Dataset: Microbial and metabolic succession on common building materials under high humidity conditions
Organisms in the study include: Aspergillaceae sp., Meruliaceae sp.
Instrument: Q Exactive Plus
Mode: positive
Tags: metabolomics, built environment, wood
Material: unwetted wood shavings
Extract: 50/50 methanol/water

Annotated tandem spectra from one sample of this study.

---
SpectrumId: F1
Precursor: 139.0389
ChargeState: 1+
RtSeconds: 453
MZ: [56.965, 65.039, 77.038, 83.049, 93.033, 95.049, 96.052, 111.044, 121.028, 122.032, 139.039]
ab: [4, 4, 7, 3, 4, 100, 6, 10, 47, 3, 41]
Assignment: Fragment formulas: 121.028 C7H5O2+, 111.044 C6H7O2+, 95.049 C6H7O+. Ion formula C7H7O3+; adduct and structure open.

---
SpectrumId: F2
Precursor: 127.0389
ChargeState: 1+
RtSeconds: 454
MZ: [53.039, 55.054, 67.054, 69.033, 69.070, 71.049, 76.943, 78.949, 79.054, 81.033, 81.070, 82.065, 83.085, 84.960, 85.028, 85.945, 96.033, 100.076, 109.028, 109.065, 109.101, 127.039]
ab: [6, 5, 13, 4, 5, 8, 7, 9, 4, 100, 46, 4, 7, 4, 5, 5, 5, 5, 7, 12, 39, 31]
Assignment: Fragments: 81.033 C5H5O+, 71.049 C4H7O+. Ion formula C6H7O3+; adduct and structure open.

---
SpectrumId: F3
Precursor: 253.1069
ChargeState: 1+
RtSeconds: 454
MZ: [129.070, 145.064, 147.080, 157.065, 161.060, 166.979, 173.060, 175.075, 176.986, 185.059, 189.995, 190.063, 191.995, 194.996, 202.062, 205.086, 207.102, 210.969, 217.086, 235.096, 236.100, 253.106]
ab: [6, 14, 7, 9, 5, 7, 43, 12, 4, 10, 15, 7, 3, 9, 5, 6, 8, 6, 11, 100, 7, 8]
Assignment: Fragments: 235.096 C13H15O4+, 217.086 C13H13O3+, 185.059 C12H9O2+, 175.075 C11H11O2+, 173.060 C11H9O2+, 145.064 C10H9O+. Ion C13H17O5+, likely [M+H]+ of C13H16O5; structure open.

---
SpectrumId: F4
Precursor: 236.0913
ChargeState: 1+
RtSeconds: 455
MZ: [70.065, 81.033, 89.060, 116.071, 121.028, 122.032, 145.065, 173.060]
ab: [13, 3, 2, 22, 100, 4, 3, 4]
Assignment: Fragment formulas: 121.028 C7H5O2+, 116.071 C5H10NO2+, 70.065 C4H8N+. Ion C12H14NO4+, likely [M+H]+ of C12H13NO4; structure open.

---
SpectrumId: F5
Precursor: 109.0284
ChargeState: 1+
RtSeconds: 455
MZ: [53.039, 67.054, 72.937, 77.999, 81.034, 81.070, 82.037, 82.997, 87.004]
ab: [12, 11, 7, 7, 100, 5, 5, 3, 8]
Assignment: Main product ions: 81.034 C5H5O+, 53.039 C4H5+. Ion formula C6H5O2+; adduct and structure open. May be an in-source fragment.

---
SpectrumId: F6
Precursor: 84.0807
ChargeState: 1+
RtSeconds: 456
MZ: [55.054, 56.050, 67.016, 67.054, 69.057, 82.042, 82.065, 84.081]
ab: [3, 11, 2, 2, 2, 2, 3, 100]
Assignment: Ion formula C5H10N+; adduct and structure open.

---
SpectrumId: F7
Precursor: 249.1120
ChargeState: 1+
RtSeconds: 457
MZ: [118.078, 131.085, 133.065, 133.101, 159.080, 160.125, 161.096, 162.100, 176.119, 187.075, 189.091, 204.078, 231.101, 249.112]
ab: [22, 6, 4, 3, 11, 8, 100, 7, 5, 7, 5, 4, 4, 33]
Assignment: Main product ions: 189.091 C12H13O2+, 187.075 C12H11O2+, 161.096 C11H13O+, 159.080 C11H11O+, 133.065 C9H9O+, 131.085 C10H11+. Ion formula C14H17O4+; adduct and structure open.

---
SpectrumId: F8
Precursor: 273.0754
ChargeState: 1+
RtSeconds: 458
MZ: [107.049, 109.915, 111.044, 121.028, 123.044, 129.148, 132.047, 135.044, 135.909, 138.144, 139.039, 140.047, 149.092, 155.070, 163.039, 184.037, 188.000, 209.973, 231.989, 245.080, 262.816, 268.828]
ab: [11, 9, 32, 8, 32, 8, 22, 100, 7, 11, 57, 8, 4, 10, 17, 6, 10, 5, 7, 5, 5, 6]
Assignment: Assigned ions: 163.039 C9H7O3+, 139.039 C7H7O3+, 135.044 C8H7O2+, 123.044 C7H7O2+, 111.044 C6H7O2+, 107.049 C7H7O+. Ion C15H13O5+, likely [M+H]+ of C15H12O5; structure open.

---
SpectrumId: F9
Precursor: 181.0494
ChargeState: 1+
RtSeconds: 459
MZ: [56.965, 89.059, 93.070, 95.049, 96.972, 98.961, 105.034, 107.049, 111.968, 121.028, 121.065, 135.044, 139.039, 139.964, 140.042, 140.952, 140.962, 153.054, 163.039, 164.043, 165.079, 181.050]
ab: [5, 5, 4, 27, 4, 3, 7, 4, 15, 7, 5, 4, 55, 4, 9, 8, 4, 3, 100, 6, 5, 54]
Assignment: Fragments: 163.039 C9H7O3+, 139.039 C7H7O3+, 135.044 C8H7O2+, 121.028 C7H5O2+, 105.034 C7H5O+, 95.049 C6H7O+. Ion formula C9H9O4+; adduct and structure open.

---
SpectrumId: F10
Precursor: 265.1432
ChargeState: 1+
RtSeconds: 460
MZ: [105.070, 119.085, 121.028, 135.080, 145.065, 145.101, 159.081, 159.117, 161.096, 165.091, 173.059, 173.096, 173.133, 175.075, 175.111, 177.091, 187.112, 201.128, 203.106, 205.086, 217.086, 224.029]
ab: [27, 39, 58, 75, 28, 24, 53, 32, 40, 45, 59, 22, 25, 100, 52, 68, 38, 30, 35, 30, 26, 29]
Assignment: Fragment formulas: 177.091 C11H13O2+, 175.111 C12H15O+, 175.075 C11H11O2+, 159.081 C11H11O+, 135.080 C9H11O+, 121.028 C7H5O2+. Ion formula C15H21O4+; adduct and structure open.

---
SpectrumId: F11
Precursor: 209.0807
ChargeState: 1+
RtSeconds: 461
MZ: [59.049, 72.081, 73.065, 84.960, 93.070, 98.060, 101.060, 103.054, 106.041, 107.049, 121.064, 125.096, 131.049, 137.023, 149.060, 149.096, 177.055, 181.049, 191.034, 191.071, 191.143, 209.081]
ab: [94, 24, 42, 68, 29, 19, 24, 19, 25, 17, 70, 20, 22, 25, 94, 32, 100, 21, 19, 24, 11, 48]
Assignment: Fragment formulas: 177.055 C10H9O3+, 149.060 C9H9O2+, 121.064 C8H9O+, 59.049 C3H7O+. Ion formula C11H13O4+; adduct and structure open.

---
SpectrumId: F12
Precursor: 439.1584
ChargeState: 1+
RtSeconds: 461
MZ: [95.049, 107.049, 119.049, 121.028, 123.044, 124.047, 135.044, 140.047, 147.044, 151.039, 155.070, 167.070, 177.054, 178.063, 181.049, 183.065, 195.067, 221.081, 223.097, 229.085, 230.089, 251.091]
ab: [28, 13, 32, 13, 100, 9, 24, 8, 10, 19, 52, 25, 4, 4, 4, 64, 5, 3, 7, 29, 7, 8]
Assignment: Assigned ions: 229.085 C14H13O3+, 183.065 C9H11O4+, 155.070 C8H11O3+, 123.044 C7H7O2+, 119.049 C8H7O+, 95.049 C6H7O+. Ion C21H27O10+, likely [M+H]+ of C21H26O10; structure open.
Candidates for C21H26O10 [M+H]+, with the chance of each: COc1cc(C(O)C(CO)Oc2c(OC)cc(C(=O)CO)cc2OC)cc(OC)c1O (in silico): 19%; not listed: 81%

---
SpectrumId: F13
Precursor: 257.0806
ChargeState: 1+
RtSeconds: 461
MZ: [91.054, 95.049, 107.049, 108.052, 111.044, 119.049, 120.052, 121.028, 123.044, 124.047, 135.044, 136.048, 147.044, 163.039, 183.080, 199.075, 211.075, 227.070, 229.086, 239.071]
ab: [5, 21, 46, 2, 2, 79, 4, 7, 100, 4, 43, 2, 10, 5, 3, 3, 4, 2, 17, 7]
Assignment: Assigned ions: 229.086 C14H13O3+, 135.044 C8H7O2+, 123.044 C7H7O2+, 119.049 C8H7O+, 107.049 C7H7O+, 95.049 C6H7O+. Ion C15H13O4+, likely [M+H]+ of C15H12O4; structure open.

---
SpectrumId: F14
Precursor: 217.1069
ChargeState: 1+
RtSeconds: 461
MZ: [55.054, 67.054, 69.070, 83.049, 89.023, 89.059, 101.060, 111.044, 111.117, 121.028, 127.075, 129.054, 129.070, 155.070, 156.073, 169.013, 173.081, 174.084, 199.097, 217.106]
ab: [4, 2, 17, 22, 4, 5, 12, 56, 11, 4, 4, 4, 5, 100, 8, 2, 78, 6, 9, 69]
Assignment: Fragment formulas: 173.081 C8H13O4+, 155.070 C8H11O3+, 111.044 C6H7O2+, 101.060 C5H9O2+, 83.049 C5H7O+, 69.070 C5H9+. Ion formula C10H17O5+; adduct and structure open.

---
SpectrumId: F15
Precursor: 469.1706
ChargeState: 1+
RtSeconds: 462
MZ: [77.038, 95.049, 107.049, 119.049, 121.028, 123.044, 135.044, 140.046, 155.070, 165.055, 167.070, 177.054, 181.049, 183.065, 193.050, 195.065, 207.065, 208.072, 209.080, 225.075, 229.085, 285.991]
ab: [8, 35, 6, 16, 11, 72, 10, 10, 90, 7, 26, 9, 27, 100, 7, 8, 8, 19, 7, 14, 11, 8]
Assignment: Peaks explained: 183.065 C9H11O4+, 181.049 C9H9O4+, 167.070 C9H11O3+, 155.070 C8H11O3+, 123.044 C7H7O2+, 95.049 C6H7O+. Ion C22H29O11+, likely [M+H]+ of C22H28O11; structure open.
Candidates for C22H28O11 [M+H]+, with the chance of each: COc1cc(C(=O)C(CO)Oc2c(OC)cc(C(O)C(O)CO)cc2OC)cc(OC)c1O (in silico): 13%; not listed: 87%

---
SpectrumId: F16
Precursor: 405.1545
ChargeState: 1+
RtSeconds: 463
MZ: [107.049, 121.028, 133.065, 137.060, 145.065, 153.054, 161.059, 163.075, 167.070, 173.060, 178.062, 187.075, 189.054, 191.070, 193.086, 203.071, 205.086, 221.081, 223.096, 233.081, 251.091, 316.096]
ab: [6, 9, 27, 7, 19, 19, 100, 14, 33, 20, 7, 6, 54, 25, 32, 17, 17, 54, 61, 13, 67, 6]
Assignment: Main product ions: 251.091 C13H15O5+, 223.096 C12H15O4+, 221.081 C12H13O4+, 189.054 C11H9O3+, 167.070 C9H11O3+, 161.059 C10H9O2+. Ion C21H25O8+, likely [M+H]+ of C21H24O8; structure open.

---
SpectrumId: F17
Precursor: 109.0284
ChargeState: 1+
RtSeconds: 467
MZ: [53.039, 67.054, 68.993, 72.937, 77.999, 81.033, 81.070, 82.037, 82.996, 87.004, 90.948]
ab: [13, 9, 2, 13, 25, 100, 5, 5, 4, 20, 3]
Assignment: Main product ions: 81.033 C5H5O+, 53.039 C4H5+. Ion formula C6H5O2+; adduct and structure open. May be an in-source fragment.

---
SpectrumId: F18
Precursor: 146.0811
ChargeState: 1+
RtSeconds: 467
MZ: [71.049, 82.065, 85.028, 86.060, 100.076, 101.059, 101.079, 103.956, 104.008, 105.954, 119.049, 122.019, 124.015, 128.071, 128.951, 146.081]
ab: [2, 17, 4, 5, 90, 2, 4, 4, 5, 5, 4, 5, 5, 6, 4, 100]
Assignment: Fragments: 100.076 C5H10NO+, 82.065 C5H8N+. Ion C6H12NO3+, likely [M+H]+ of C6H11NO3; structure open. Class: Carboxylic acids and derivatives.
Candidates for C6H11NO3 [M+H]+, with the chance of each: CN1CC(O)CC1C(=O)O: 7%; O=C(O)C1CCC(O)CN1: 6%; not listed: 87%

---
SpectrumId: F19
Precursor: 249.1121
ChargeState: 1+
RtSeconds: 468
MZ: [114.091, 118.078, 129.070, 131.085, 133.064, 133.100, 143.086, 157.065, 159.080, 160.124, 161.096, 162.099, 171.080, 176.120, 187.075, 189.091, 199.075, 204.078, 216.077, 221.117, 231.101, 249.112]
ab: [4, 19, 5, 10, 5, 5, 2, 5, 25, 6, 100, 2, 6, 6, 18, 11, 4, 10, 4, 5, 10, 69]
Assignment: Fragment formulas: 187.075 C12H11O2+, 161.096 C11H13O+, 159.080 C11H11O+. Ion formula C14H17O4+; adduct and structure open.

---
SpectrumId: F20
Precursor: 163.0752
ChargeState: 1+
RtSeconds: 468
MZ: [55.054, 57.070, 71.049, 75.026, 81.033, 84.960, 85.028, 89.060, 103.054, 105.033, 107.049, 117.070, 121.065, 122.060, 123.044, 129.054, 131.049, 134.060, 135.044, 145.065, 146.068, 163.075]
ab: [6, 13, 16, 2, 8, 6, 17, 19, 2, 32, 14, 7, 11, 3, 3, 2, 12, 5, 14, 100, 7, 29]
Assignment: Main product ions: 145.065 C10H9O+, 135.044 C8H7O2+, 107.049 C7H7O+, 105.033 C7H5O+, 85.028 C4H5O2+, 71.049 C4H7O+. Ion formula C10H11O2+; adduct and structure open.

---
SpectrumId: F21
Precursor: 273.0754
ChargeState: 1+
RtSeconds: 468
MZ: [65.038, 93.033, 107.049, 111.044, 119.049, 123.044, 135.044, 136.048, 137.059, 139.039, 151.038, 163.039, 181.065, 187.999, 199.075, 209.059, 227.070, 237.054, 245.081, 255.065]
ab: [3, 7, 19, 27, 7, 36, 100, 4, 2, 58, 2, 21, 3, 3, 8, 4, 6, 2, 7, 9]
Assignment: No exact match. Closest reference: Dihydrodaidzein, O=C1c2ccc(O)cc2OCC1c1ccc(O)cc1 ([M+H]+ 257.0808), shifted by +15.9949 (+O). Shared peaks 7, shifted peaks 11. So [M+H]+ of C15H12O5. Suggests an extra oxygen (hydroxylated or oxidized form). The link is tentative.

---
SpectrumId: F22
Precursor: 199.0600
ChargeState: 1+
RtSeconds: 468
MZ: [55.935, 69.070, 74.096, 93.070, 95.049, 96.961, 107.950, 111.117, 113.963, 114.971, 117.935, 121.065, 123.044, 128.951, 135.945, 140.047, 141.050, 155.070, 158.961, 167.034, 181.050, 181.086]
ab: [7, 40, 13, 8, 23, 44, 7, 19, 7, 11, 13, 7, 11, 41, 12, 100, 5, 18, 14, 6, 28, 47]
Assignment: Assigned ions: 181.050 C9H9O4+, 95.049 C6H7O+, 69.070 C5H9+. Ion C9H11O5+, likely [M+H]+ of C9H10O5; structure open.
Candidates for C9H10O5 [M+H]+, with the chance of each: Syringic acid, COc1cc(C(=O)O)cc(OC)c1O: 16%; 3-Hydroxy-4,5-dimethoxybenzoic acid, COc1cc(C(=O)O)cc(O)c1OC: 14%; not listed: 70%

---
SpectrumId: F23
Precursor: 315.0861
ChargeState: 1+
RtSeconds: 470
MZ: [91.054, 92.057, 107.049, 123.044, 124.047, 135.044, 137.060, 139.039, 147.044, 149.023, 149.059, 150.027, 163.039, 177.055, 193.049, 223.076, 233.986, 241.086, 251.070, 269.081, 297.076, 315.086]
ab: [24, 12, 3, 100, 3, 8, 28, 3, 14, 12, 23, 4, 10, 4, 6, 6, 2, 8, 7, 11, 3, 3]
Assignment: Fragments: 149.059 C9H9O2+, 149.023 C8H5O3+, 147.044 C9H7O2+, 137.060 C8H9O2+, 123.044 C7H7O2+, 91.054 C7H7+. Ion C17H15O6+, likely [M+H]+ of C17H14O6; structure open.

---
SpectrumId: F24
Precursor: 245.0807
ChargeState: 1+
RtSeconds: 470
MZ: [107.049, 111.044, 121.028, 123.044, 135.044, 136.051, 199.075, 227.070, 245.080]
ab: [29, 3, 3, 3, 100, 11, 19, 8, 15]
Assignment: Main product ions: 135.044 C8H7O2+, 107.049 C7H7O+. [M+H]+, C14H12O4, Oc1cc(C=Cc2cc(O)cc(O)c2)ccc1O, piceatannol [level 2]

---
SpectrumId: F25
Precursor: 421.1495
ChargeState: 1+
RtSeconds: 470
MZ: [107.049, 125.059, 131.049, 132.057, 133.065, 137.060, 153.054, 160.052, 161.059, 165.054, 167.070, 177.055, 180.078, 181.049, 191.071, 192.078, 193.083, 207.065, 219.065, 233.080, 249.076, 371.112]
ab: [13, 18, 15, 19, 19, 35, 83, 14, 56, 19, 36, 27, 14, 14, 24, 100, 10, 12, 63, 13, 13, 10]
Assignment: Ion formula C21H25O9+; adduct and structure open.
